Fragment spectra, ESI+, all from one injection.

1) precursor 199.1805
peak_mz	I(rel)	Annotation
55.0549	5	C4H7+
57.9115	3
72.0448	9	C3H6NO+
74.0970	100	C4H12N+
83.0856	8	C6H11+
85.9458	5
100.0762	28	C5H10NO+ loss of C6H13N
105.8609	3
156.0128	3
199.1796	20	precursor
Annotation: C11H23N2O+; most likely C11H22N2O as [M+H]+. No structure assigned. Likely class: Organic carbonic acids and derivatives. Retention time: 0.2 min.
Ranked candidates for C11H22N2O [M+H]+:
  3-cyclohexyl-1,1-diethylurea, CCN(CC)C(=O)NC1CCCCC1: 20%
  not listed: 80%

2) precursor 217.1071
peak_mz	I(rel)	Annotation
55.0548	13	C4H7+
55.9350	7
83.0496	24	C5H7O+
87.0445	11	C4H7O2+
89.0600	11	C4H9O2+
98.0605	8
99.8848	5
101.0601	17	C5H9O2+
111.0444	63	C6H7O2+
113.0598	7	C6H9O2+
127.0762	8	C7H11O2+ loss of C3H6O3
129.0550	14	C6H9O3+ loss of C4H8O2
155.0703	100	C8H11O3+ loss of C2H6O2
173.0808	40	C8H13O4+ loss of C2H4O
199.0515	8
217.1069	40	precursor
Annotation: C10H17O5+; most likely C10H16O5 as [M+H]+. No structure assigned. Retention time: 0.4 min.
Ranked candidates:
  Lactone G (AA-DEG), O=C1CCCCC(=O)OCCOCCO1 as [M+H]+: 30%
  bis(2-hydroxyethyl) hexanedioate, O=C(CCCCC(=O)OCCO)OCCO as [M+H-H2O]+: 14%
  not listed: 56%

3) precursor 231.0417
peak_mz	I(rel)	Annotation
55.0185	100	C3H3O+
64.9791	11
102.9946	31
131.0255	13
159.0198	12
177.0306	13	C6H10O4P+ loss of C3H2O
213.0307	53	C9H10O4P+ loss of H2O
217.0810	30
217.1082	15
231.0414	18	precursor
Annotation: Tentative composition C9H12O5P+. Another ion of the same compound would help confirm this. Retention time: 0.1 min.

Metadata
Acquired on: Q Exactive HF
Run type: blank
Study: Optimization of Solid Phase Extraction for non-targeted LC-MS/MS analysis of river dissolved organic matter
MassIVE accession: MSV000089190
